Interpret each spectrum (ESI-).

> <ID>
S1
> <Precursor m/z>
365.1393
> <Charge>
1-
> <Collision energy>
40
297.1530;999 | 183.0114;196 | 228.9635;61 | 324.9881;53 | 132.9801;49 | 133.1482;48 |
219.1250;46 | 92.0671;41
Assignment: The ion is C17H26NaO5S-. Likely class: Benzene and substituted derivatives. This ion alone may not settle the call. Elutes at 8.1 min.
Peaks: 297.1530 C16H25O3S- (loss of CHNaO2); 183.0114 C8H7O3S-

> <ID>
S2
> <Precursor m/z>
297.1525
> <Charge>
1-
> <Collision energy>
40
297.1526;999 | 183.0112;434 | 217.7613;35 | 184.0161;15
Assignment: The ion is C16H25O3S-. Elutes at 8.1 min.
Peaks: 297.1526 C16H25O3S- (precursor); 183.0112 C8H7O3S-

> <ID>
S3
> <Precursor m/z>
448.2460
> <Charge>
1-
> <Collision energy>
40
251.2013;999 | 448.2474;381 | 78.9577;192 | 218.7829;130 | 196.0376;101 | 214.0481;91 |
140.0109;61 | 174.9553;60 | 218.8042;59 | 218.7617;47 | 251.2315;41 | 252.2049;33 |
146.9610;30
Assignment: lysophosphatidylethanolamine; LPE 16:2; C21H40NO7P; [M-H]-. Double-bond position and branching are not determined. Elutes at 8.2 min.
Peaks: 448.2474 C21H39NO7P- (precursor); 251.2013 C16H27O2-; 214.0481 C5H13NO6P-; 196.0376 C5H11NO5P-; 140.0109 C2H7NO4P-; 78.9577 O3P-

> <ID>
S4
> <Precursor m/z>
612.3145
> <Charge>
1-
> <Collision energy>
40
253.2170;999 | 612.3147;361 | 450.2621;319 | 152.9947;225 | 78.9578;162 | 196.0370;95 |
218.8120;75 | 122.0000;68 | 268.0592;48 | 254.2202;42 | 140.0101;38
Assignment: C27H51NO12P-; most likely C27H52NO12P as [M-H]-. No structure assigned. Likely class: Glycerophospholipids. Elutes at 8.3 min.
Peaks: 612.3147 C27H51NO12P- (precursor); 450.2621 C21H41NO7P-; 253.2170 C16H29O2-; 196.0370 C5H11NO5P-; 152.9947 C3H6O5P-; 122.0000 C2H5NO3P-; 78.9578 O3P-
Chance of each structure for C27H52NO12P [M-H]-: CCCCCCC=CCCCCCCCC(=O)OCC(O)COP(=O)(O)OCCNCC1(O)OCC(O)C(O)C1O (in silico), p=18%; CCCCCCC=CCCCCCCCC(=O)OC(COC1OC(CO)C(O)C(O)C1O)COP(=O)(O)OCCN (in silico), p=3%; not listed, p=79%

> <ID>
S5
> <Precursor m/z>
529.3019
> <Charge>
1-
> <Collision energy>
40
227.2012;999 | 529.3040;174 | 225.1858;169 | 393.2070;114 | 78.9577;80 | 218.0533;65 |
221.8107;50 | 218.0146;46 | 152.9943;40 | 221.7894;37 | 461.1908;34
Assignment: Unknown. Elutes at 8.3 min.

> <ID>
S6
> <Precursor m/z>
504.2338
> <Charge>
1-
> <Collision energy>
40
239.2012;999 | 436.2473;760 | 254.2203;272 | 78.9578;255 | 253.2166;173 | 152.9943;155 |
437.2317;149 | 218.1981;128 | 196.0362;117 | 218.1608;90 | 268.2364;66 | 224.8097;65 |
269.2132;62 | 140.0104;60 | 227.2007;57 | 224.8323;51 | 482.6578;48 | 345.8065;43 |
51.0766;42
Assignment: The ion is C21H40NNaO9P-. This ion alone may not settle the call. Elutes at 8.4 min.
Peaks: 253.2166 C16H29O2-; 239.2012 C15H27O2-; 227.2007 C14H27O2-; 78.9578 O3P-

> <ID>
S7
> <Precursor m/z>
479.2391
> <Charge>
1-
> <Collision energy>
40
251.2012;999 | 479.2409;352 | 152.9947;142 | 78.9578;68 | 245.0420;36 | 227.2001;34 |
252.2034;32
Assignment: Fragments are those of a lysophosphatidylglycerol. Mass fits LPG 16:2, C22H41O9P, as [M-H]-. Double-bond position and branching are not determined. Elutes at 8.5 min.
Peaks: 479.2409 C22H40O9P- (precursor); 251.2012 C16H27O2-; 152.9947 C3H6O5P-; 78.9578 O3P-

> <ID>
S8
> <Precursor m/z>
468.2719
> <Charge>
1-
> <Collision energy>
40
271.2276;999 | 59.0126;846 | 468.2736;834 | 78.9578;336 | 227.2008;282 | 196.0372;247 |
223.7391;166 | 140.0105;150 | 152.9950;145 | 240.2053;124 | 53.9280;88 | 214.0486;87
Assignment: The ion is C21H43NO8P-. Elutes at 8.6 min.
Peaks: 468.2736 C21H43NO8P- (precursor); 271.2276 C16H31O3-; 227.2008 C14H27O2-; 196.0372 C5H11NO5P-; 152.9950 C3H6O5P-; 140.0105 C2H7NO4P-; 78.9578 O3P-; 59.0126 C2H3O2-

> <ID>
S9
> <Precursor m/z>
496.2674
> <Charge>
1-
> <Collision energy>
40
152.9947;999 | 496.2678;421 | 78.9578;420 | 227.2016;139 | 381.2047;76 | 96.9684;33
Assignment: The ion is C22H43NO9P-. Likely class: Glycerophospholipids. Elutes at 8.6 min.
Peaks: 496.2678 C22H43NO9P- (precursor); 227.2016 C14H27O2-; 152.9947 C3H6O5P-; 78.9578 O3P-

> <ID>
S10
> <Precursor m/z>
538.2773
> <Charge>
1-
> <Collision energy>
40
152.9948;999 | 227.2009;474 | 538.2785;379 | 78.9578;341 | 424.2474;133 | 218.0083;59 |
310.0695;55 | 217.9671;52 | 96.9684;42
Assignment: The ion is C24H45NO10P-. Likely class: Glycerophospholipids. Elutes at 8.6 min.
Peaks: 538.2785 C24H45NO10P- (precursor); 310.0695 C10H17NO8P-; 227.2009 C14H27O2-; 152.9948 C3H6O5P-; 96.9684 H2O4P-; 78.9578 O3P-

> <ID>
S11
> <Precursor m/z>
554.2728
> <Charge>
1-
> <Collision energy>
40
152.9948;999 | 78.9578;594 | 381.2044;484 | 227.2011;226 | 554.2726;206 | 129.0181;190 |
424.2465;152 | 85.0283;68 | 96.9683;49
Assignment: C24H45NO11P-; most likely C24H46NO11P as [M-H]-. No structure assigned. Elutes at 8.6 min.
Peaks: 554.2726 C24H45NO11P- (precursor); 424.2465 C19H39NO7P-; 381.2044 C17H34O7P-; 227.2011 C14H27O2-; 152.9948 C3H6O5P-; 129.0181 C5H5O4-; 96.9683 H2O4P-; 85.0283 C4H5O2-; 78.9578 O3P-

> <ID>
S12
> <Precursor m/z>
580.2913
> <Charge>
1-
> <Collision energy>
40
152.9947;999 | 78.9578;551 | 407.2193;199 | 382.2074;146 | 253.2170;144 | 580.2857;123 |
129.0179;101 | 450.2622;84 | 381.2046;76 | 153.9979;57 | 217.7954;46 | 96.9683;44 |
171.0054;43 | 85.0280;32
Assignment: C26H47NO11P-; most likely C26H48NO11P as [M-H]-. No structure assigned. Elutes at 8.6 min.
Peaks: 580.2857 C26H47NO11P- (precursor); 450.2622 C21H41NO7P-; 407.2193 C19H36O7P-; 253.2170 C16H29O2-; 171.0054 C3H8O6P-; 152.9947 C3H6O5P-; 129.0179 C5H5O4-; 96.9683 H2O4P-; 78.9578 O3P-

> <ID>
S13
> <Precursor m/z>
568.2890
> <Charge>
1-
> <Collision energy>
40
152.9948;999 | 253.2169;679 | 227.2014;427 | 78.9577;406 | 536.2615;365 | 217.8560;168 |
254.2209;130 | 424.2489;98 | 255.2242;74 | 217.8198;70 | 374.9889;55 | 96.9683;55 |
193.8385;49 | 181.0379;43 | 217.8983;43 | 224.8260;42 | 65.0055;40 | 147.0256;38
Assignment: The ion is C25H47NO11P-. Likely class: Glycerophospholipids. Elutes at 8.6 min.
Peaks: 536.2615 C24H43NO10P- (loss of CH4O); 253.2169 C16H29O2-; 227.2014 C14H27O2-; 152.9948 C3H6O5P-; 96.9683 H2O4P-; 78.9577 O3P-

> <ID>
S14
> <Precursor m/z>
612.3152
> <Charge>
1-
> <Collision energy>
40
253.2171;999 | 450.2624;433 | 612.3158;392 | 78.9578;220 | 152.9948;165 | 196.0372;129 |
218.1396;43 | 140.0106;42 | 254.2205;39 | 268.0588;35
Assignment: The ion is C27H51NO12P-. Elutes at 8.6 min.
Peaks: 612.3158 C27H51NO12P- (precursor); 450.2624 C21H41NO7P-; 253.2171 C16H29O2-; 218.1396 C10H20NO4-; 196.0372 C5H11NO5P-; 152.9948 C3H6O5P-; 140.0106 C2H7NO4P-; 78.9578 O3P-

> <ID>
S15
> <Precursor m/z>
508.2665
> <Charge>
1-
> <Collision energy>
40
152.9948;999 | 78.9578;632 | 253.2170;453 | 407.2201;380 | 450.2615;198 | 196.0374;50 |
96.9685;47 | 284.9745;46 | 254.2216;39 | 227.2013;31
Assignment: The ion is C23H43NO9P-. Elutes at 8.7 min.
Peaks: 450.2615 C21H41NO7P- (loss of C2H2O2); 253.2170 C16H29O2-; 196.0374 C5H11NO5P-; 152.9948 C3H6O5P-; 96.9685 H2O4P-; 78.9578 O3P-

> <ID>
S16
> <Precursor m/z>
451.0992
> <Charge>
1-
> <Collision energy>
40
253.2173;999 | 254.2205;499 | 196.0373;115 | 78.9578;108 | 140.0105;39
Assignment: Unknown. Elutes at 8.7 min.

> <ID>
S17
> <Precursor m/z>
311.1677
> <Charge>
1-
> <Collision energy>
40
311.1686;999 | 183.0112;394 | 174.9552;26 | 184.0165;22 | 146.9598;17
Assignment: C17H27O3S-; most likely C17H28O3S as [M-H]-. No structure assigned. Elutes at 8.7 min.
Peaks: 311.1686 C17H27O3S- (precursor); 183.0112 C8H7O3S-
Chance of each structure for C17H28O3S [M-H]-: 4-undecan-3-ylbenzenesulfonic acid, CCCCCCCCC(CC)c1ccc(S(=O)(=O)O)cc1, p=13%; 4-undecan-6-ylbenzenesulfonic acid, CCCCCC(CCCCC)c1ccc(S(=O)(=O)O)cc1, p=11%; C11-LAS, CCCCCCC(CCCC)c1ccc(S(=O)(=O)O)cc1, p=7%; 4-undecan-2-ylbenzenesulfonic acid, CCCCCCCCCC(C)c1ccc(S(=O)(=O)O)cc1, p=7%; not listed, p=62%

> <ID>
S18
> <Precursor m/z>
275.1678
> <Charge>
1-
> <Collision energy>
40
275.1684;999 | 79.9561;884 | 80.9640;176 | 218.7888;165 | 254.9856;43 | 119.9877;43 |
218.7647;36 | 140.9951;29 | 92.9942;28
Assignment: C14H27O3S-; most likely C14H28O3S as [M-H]-. No structure assigned. Elutes at 8.8 min.
Peaks: 275.1684 C14H27O3S- (precursor); 80.9640 HO3S-
Chance of each structure for C14H28O3S [M-H]-: tetradec-1-ene-1-sulfonic acid, CCCCCCCCCCCCC=CS(=O)(=O)O, p=44%; not listed, p=56%

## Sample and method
Species: Edwardsiella tarda
MS platform: Agilent 6470A
Strain: ATCC 15947
Treatment: control (no arginine)
Material: Bacterial cells
Time: 5 h
Medium: M9 minimal medium
Sample: sample source: Wild-type
Title: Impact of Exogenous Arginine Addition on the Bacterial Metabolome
